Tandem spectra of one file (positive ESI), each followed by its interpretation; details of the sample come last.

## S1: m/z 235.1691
59.0496:47[C3H7O+] 69.0702:13[C5H9+] 81.0337:12[C5H5O+] 81.0700:11[C6H9+] 85.0284:12[C4H5O2+] 87.0442:56[C4H7O2+] 93.0697:12[C7H9+] 95.0855:18[C7H11+] 99.0439:31[C5H7O2+] 99.9870:8 101.0595:9[C5H9O2+] 105.0701:30[C8H9+] 107.0855:37[C8H11+] 119.0856:45[C9H11+] 121.1015:60[C9H13+] 133.1013:35[C10H13+] 137.0958:9[C9H13O+ (loss of C6H10O)] 141.0542:8 157.1009:11[C12H13+ (loss of C3H10O2)] 159.1168:16[C12H15+ (loss of C3H8O2)] 161.0956:9[C11H13O+ (loss of C4H10O)] 175.1115:29[C12H15O+ (loss of C3H8O)] 175.1484:54[C13H19+ (loss of C2H4O2)] 179.1071:26[C11H15O2+ (loss of C4H8)] 199.1479:37[C15H19+ (loss of 2 H2O)] 206.1531:9 217.1587:32[C15H21O+ (loss of H2O)] 235.1699:100[C15H23O2+ (precursor)]
Annotation?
Ion formula C15H23O2+; adduct and structure open. RT 5.1 min.

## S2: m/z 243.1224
51.0103:2 57.0703:2 59.0496:86[C3H7O+] 59.9082:2 81.0334:8[C5H5O+] 97.0286:3 97.0649:5[C6H9O+] 103.0754:28[C5H11O2+] 109.0285:31[C6H5O2+] 111.0441:3 120.1456:2 125.0595:10[C7H9O2+] 127.0389:9[C6H7O3+] 139.0392:3 140.0469:4 141.0549:23[C7H9O3+] 167.8885:2 185.0803:19[C9H13O4+ (loss of C3H6O)] 226.0812:3 243.1227:100[C12H19O5+ (precursor)]
What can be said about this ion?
Ion formula C12H19O5+; adduct and structure open. RT 5.2 min.

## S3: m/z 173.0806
53.0391:24[C4H5+] 59.0496:16[C3H7O+] 67.0546:7[C5H7+] 71.0494:38[C4H7O+] 75.0443:16[C3H7O2+ (loss of C5H6O2)] 81.0336:100[C5H5O+ (loss of C3H8O3)] 85.0649:31[C5H9O+ (loss of C3H4O3)] 87.0439:14[C4H7O2+ (loss of C4H6O2)] 90.9033:17 95.0491:79[C6H7O+ (loss of C2H6O3)] 97.0283:30[C5H5O2+ (loss of C3H8O2)] 98.0362:6 99.0441:35[C5H7O2+ (loss of C3H6O2)] 109.0281:25[C6H5O2+ (loss of C2H8O2)] 111.0438:21[C6H7O2+ (loss of C2H6O2)] 113.0596:90[C6H9O2+ (loss of C2H4O2)] 115.0389:16[C5H7O3+ (loss of C3H6O)] 122.0192:32 125.0597:6[C7H9O2+ (loss of CH4O2)] 127.0755:47[C7H11O2+ (loss of CH2O2)] 131.0854:12 131.9294:14 132.0034:6 141.0547:39[C7H9O3+ (loss of CH4O)] 145.1013:7 149.9402:58 150.0142:53 173.0812:46[C8H13O4+ (precursor)]
Annotation?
Ion formula C8H13O4+; adduct and structure open. RT 4.9 min.

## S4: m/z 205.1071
67.0547:6[C5H7+] 71.0493:26[C4H7O+] 75.0443:33[C3H7O2+] 81.0337:12[C5H5O+] 84.9598:67 85.0646:6[C5H9O+] 93.0695:6[C7H9+] 95.0491:98[C6H7O+] 97.0287:7[C5H5O2+] 97.0647:8[C6H9O+] 99.0442:100[C5H7O2+] 113.0593:8[C6H9O2+ (loss of C3H8O3)] 113.9637:28 125.0598:35[C7H9O2+ (loss of C2H8O3)] 127.0755:35[C7H11O2+ (loss of C2H6O3)] 131.9742:6 145.0647:6 148.8990:9 155.0702:55[C8H11O3+ (loss of CH6O2)] 161.0956:6 166.9101:8 177.0541:7 187.1122:6
Annotation?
Ion formula C9H17O5+; adduct and structure open. RT 4.8 min.

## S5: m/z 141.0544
53.0391:17[C4H5+ (loss of C3H4O3)] 55.0183:7 55.0548:6 56.9427:3 67.9352:4 71.0494:13 72.9374:8 74.0966:8 81.0336:64[C5H5O+ (loss of C2H4O2)] 82.0369:2 83.0128:5 83.0493:4 85.0649:11 90.9478:3 95.0490:7[C6H7O+ (loss of CH2O2)] 98.0363:5 99.0439:5 109.0284:100[C6H5O2+ (loss of CH4O)] 110.0315:3 111.0440:9 113.0596:46[C6H9O2+ (loss of CO)] 113.9637:8 114.0631:2 116.9718:2 118.9675:4 131.9742:3 141.0546:60[C7H9O3+ (precursor)]
Which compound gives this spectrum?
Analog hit: 2,3,4-Trihydroxybenzaldehyde | O=Cc1ccc(O)c(O)c1O | [M+H]+ | delta -13.9793 | +H2 -O. Likely C7H8O3, observed as [M+H]+. The formula is firmer than the structure. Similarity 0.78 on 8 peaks. RT 5.0 min.

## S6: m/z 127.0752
53.0391:5[C4H5+ (loss of C3H6O2)] 55.0183:1 65.0388:2[C5H5+ (loss of C2H6O2)] 67.0546:7[C5H7+ (loss of C2H4O2)] 69.0337:3[C4H5O+ (loss of C3H6O)] 71.0494:3[C4H7O+ (loss of C3H4O)] 81.0337:16[C5H5O+ (loss of C2H6O)] 81.0701:1 82.0415:1 83.0493:1 84.9598:10 85.0286:2 85.9633:2 95.0492:48[C6H7O+ (loss of CH4O)] 96.0525:2 97.0283:1 97.0648:14[C6H9O+ (loss of CH2O)] 99.0442:3[C5H7O2+ (loss of C2H4)] 102.9701:2 109.0284:4 112.0520:4 127.0753:100[C7H11O2+ (precursor)]
What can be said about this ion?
C7H11O2+; most likely C7H10O2 as [M+H]+. No structure assigned. RT 4.7 min.

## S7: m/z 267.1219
55.0547:2[C4H7+] 71.0494:14[C4H7O+] 83.0493:19[C5H7O+] 101.0596:7[C5H9O2+] 107.0492:100[C7H7O+] 121.0651:4[C8H9O+] 159.0808:7 267.1223:37[C14H19O5+ (precursor)]
Best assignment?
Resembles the [M+H-H2O]+ spectrum of Phomopsolid B (CC=C(C)C(=O)OC1C=CC(=O)OC1C=CC(O)C(C)O, m/z 279.1227); the precursor differs by -C. Ion formula C14H19O5+. The formula is firmer than the structure. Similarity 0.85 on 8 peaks. RT 5.3 min.

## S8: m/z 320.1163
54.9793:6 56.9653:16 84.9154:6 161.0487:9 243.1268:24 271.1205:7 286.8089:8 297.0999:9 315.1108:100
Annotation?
Unassigned. RT 5.3 min.

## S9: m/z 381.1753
75.0443:13[C3H7O2+] 81.0337:5[C5H5O+] 85.0285:12[C4H5O2+] 95.0491:23[C6H7O+] 97.0653:3 99.0441:34[C5H7O2+] 109.0282:11[C6H5O2+] 111.0440:4[C6H7O2+] 113.0597:3 117.0548:3 125.0594:19[C7H9O2+] 127.0388:6[C6H7O3+] 127.0756:12[C7H11O2+] 141.0547:16[C7H9O3+] 155.0704:100[C8H11O3+] 156.0751:4 173.0812:5[C8H13O4+]
Best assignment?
Ion formula C16H29O10+; adduct and structure open. RT 5.0 min.
Structure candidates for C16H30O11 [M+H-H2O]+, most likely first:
  30% COCC1OC(OC2C(COC)OC(O)C(OC)C2O)C(OC)C(O)C1O
  12% COCC1OC(OC2C(COC)OC(O)C(O)C2OC)C(O)C(OC)C1O
  58% other

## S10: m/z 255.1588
57.0703:11[C4H9+] 83.0857:3 84.9597:5 95.0855:7[C7H11+] 109.1012:21[C8H13+] 111.0806:4[C7H11O+] 125.0959:6[C8H13O+] 135.0808:5[C9H11O+] 137.0959:7[C9H13O+] 139.0753:14[C8H11O2+] 149.1325:13[C11H17+] 151.1482:13[C11H19+] 153.0914:3 158.9278:3 167.1430:8[C11H19O+ (loss of C3H4O3)] 191.1428:6[C13H19O+ (loss of CH2O2 + H2O)] 193.1588:3 195.1378:100[C12H19O2+ (loss of C2H4O2)] 196.1413:7 204.9332:4 232.9278:7 250.9382:5 255.1590:8[C14H23O4+ (precursor)]
What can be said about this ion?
C14H23O4+; most likely C14H22O4 as [M+H]+. No structure assigned. RT 4.8 min.

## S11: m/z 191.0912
53.0390:8[C4H5+] 55.0183:14[C3H3O+] 59.0496:20[C3H7O+] 69.0338:20[C4H5O+] 71.0496:29[C4H7O+] 75.0443:55[C3H7O2+] 81.0335:20[C5H5O+] 85.0286:59[C4H5O2+] 87.0442:24[C4H7O2+] 95.0491:100[C6H7O+ (loss of C2H8O4)] 97.0284:18[C5H5O2+ (loss of C3H10O3)] 97.0648:4[C6H9O+ (loss of C2H6O4)] 99.0440:95[C5H7O2+ (loss of C3H8O3)] 109.0285:29[C6H5O2+ (loss of C2H10O3)] 111.0443:4 113.0596:14[C6H9O2+ (loss of C2H6O3)] 115.0393:4 125.0598:23[C7H9O2+ (loss of CH6O3)] 127.0390:8[C6H7O3+ (loss of C2H8O2)] 127.0755:21[C7H11O2+ (loss of CH2O2 + H2O)] 131.0495:7 133.1465:4 141.0542:7[C7H9O3+ (loss of CH6O2)] 149.0828:4 155.0703:30[C8H11O3+ (loss of 2 H2O)] 159.0437:6 159.0663:5 163.0753:6
What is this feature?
Ion formula C8H15O5+; adduct and structure open. RT 5.1 min.
Structure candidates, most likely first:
  10% 2,3-dimethoxy-6,8-dioxabicyclo[3.2.1]octan-4-ol, COC1C2COC(O2)C(O)C1OC as [M+H]+
  9% COCC1OC(O)C(OC)C(O)C1O as [M+H-H2O]+
  81% other

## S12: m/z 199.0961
59.0496:94[C3H7O+] 67.0546:2 71.0495:2 74.0967:7 79.0544:2 81.0336:18[C5H5O+] 85.0648:4[C5H9O+] 91.0542:3 95.0491:11[C6H7O+] 97.0285:2 97.0649:4[C6H9O+] 100.0757:3 109.0284:32[C6H5O2+ (loss of C4H10O2)] 111.0444:2 113.0596:8[C6H9O2+ (loss of C4H6O2)] 124.0518:3 125.0598:7[C7H9O2+ (loss of C3H6O2)] 139.0390:5[C7H7O3+ (loss of C3H8O)] 140.0468:15[C7H8O3+•] 141.0546:84[C7H9O3+ (loss of C3H6O)] 142.0580:3 199.0964:100[C10H15O4+ (precursor)]
What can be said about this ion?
Ion formula C10H15O4+; adduct and structure open. RT 5.1 min.

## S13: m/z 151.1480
57.0704:45[C4H9+ (loss of C7H10)] 67.0546:29[C5H7+ (loss of C6H12)] 81.0700:22[C6H9+ (loss of C5H10)] 91.0541:8 93.0702:5[C7H9+ (loss of C4H10)] 95.0492:5 95.0855:84[C7H11+ (loss of C4H8)] 97.9348:4 100.0244:7 101.8844:4 105.0701:8 107.0853:44[C8H11+ (loss of C3H8)] 109.0649:8 109.0762:5 109.1012:93[C8H13+ (loss of C3H6)] 110.0601:6 110.0713:16 123.0443:15 123.0805:17 123.1168:26[C9H15+ (loss of C2H4)] 124.0866:5 128.0193:31 134.0709:8 146.0291:4 146.9746:4 151.1480:100[C11H19+ (precursor)]
What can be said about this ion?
Ion formula C11H19+; adduct and structure open. RT 4.8 min.

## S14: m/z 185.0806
53.0392:6[C4H5+] 57.0341:4[C3H5O+] 57.0705:6[C4H9+] 59.0496:87[C3H7O+] 69.0337:6[C4H5O+] 71.0496:5[C4H7O+] 73.0288:28[C3H5O2+] 78.0118:5 81.0336:49[C5H5O+] 83.0497:4[C5H7O+] 84.9599:76 91.9141:6 95.0491:23[C6H7O+ (loss of C3H6O3)] 97.0283:38[C5H5O2+ (loss of C4H8O2)] 99.0440:23[C5H7O2+ (loss of C4H6O2)] 102.9700:20 109.0284:59[C6H5O2+ (loss of C3H8O2)] 111.0439:26[C6H7O2+ (loss of C3H6O2)] 113.0596:20[C6H9O2+ (loss of C3H4O2)] 114.0552:5 125.0596:30[C7H9O2+ (loss of C2H4O2)] 127.0391:67[C6H7O3+ (loss of C3H6O)] 143.9969:9 153.0541:10[C8H9O3+ (loss of CH4O)] 155.0703:20[C8H11O3+ (loss of CH2O)] 162.0071:29 167.0713:5 185.0809:100[C9H13O4+ (precursor)]
Best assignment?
Ion formula C9H13O4+; adduct and structure open. RT 5.0 min.

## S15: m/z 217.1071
59.0496:100[C3H7O+] 71.0494:5[C4H7O+] 81.0336:21[C5H5O+] 84.9602:4 91.9112:5 99.0443:5[C5H7O2+] 105.0702:5[C8H9+] 109.0284:15[C6H5O2+] 111.0440:6[C6H7O2+] 113.0596:20[C6H9O2+] 125.0604:3 127.0392:5[C6H7O3+ (loss of C4H10O2)] 141.0546:36[C7H9O3+ (loss of C3H8O2)] 159.0653:14[C7H11O4+ (loss of C3H6O)] 161.0980:3 168.0676:3 217.1056:27[C10H17O5+ (precursor)]
Which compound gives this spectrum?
Ion formula C10H17O5+; adduct and structure open. RT 4.9 min.

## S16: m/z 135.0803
63.8892:3 79.0545:22[C6H7+ (loss of C3H4O)] 91.0544:17[C7H7+ (loss of C2H4O)] 93.0699:22[C7H9+ (loss of C2H2O)] 105.0697:20[C8H9+ (loss of CH2O)] 107.0491:21[C7H7O+ (loss of C2H4)] 107.0855:100[C8H11+ (loss of CO)] 128.0720:3 135.0804:32[C9H11O+ (precursor)]
Identity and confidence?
Ion formula C9H11O+; adduct and structure open. RT 4.7 min.

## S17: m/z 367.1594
55.0185:3 75.0442:18[C3H7O2+] 81.0337:8[C5H5O+] 85.0288:30[C4H5O2+] 95.0491:34[C6H7O+] 97.0286:6[C5H5O2+] 99.0440:56[C5H7O2+] 101.0459:5 109.0284:18[C6H5O2+] 111.0441:7[C6H7O2+] 111.1452:3 125.0596:17[C7H9O2+] 127.0389:22[C6H7O3+] 127.0753:9[C7H11O2+] 141.0547:31[C7H9O3+] 155.0702:100[C8H11O3+] 159.0651:9[C7H11O4+] 173.0812:5[C8H13O4+]
What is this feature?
Best ion formula, uncertain: C15H27O10+. RT 5.0 min.

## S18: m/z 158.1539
57.0340:1 57.0704:12[C4H9+] 102.0913:42[C5H12NO+ (loss of C4H8)] 103.0946:1 106.9919:1 116.1070:1 125.0024:2 158.1540:100[C9H20NO+ (precursor)]
Identity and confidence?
C9H20NO+; most likely C9H19NO as [M+H]+. No structure assigned. RT 4.6 min.

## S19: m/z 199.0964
59.0496:100[C3H7O+] 71.0495:3 74.0967:25 81.0337:16[C5H5O+] 84.9599:2 91.0543:11[C7H7+] 95.0492:11[C6H7O+] 97.0281:2 97.0648:6[C6H9O+] 100.0758:10 109.0285:24[C6H5O2+ (loss of C4H10O2)] 113.0595:9[C6H9O2+ (loss of C4H6O2)] 125.0598:7[C7H9O2+ (loss of C3H6O2)] 139.0389:3 140.0467:12[C7H8O3+•] 141.0546:83[C7H9O3+ (loss of C3H6O)] 158.1544:12 199.0964:93[C10H15O4+ (precursor)]
What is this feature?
Ion formula C10H15O4+; adduct and structure open. RT 4.6 min.

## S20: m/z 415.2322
55.0547:18[C4H7+] 67.0545:5[C5H7+] 69.0338:5[C4H5O+] 70.0658:4 73.0224:2 79.0544:5[C6H7+] 80.9479:3 81.0698:5[C6H9+] 83.0855:22[C6H11+] 97.1011:80[C7H13+] 101.0295:3 107.0854:20[C8H11+] 125.0961:100[C8H13O+] 135.0802:6[C9H11O+] 153.0910:10[C9H13O2+] 171.1009:9[C9H15O3+] 189.1119:57[C9H17O4+] 227.1275:30[C12H19O4+] 253.9108:3 284.1041:3 415.2293:24[C21H35O8+ (precursor)]
Identity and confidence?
Ion formula C21H35O8+; adduct and structure open. RT 4.6 min.

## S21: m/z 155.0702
65.0389:3[C5H5+ (loss of C3H6O3)] 67.0546:7[C5H7+ (loss of C3H4O3)] 71.0494:8 72.9374:7 81.0337:4 90.9477:3 95.0492:100[C6H7O+ (loss of C2H4O2)] 96.0524:3 96.0571:3 97.0284:5[C5H5O2+ (loss of C3H6O)] 97.0648:10 112.0519:4 113.9637:13 123.0440:4[C7H7O2+ (loss of CH4O)] 125.0597:7 127.0753:21[C7H11O2+ (loss of CO)] 131.9742:6 155.0703:39[C8H11O3+ (precursor)]
Annotation?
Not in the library, but it fragments like 3,4-Dimethoxy-5-hydroxybenzaldehyde (COc1cc(C=O)cc(O)c1OC) offset by -27.9949 = -CO. Formula C8H10O3, [M+H]+. The formula is firmer than the structure. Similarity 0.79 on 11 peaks. RT 4.8 min.

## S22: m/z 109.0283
53.0391:25[C4H5+ (loss of C2O2)] 55.0183:13[C3H3O+ (loss of C3H2O)] 67.0546:5 79.0544:3 81.0336:100[C5H5O+ (loss of CO)] 81.0698:4 82.0368:3 87.0041:13 109.0284:75[C6H5O2+ (precursor)]
Identity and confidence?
Ion formula C6H5O2+; adduct and structure open. RT 4.6 min.
Structure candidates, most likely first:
  27% 1,4-benzoquinone, O=C1C=CC(=O)C=C1 as [M+H]+
  10% 5-Hydroxymethyl-2-furancarboxaldehyde, O=Cc1ccc(CO)o1 as [M+H-H2O]+
  6% 1,2-Benzoquinone, O=C1C=CC=CC1=O as [M+H]+
  57% other

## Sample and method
Species: Homo sapiens
Instrument: Q Exactive
Study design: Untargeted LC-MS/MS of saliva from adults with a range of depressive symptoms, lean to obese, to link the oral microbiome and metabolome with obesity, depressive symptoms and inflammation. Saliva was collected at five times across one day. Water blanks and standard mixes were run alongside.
Material: saliva
Time: 19:00 h
Extract: 80% methanol
Study: SEED - Saliva Dataset
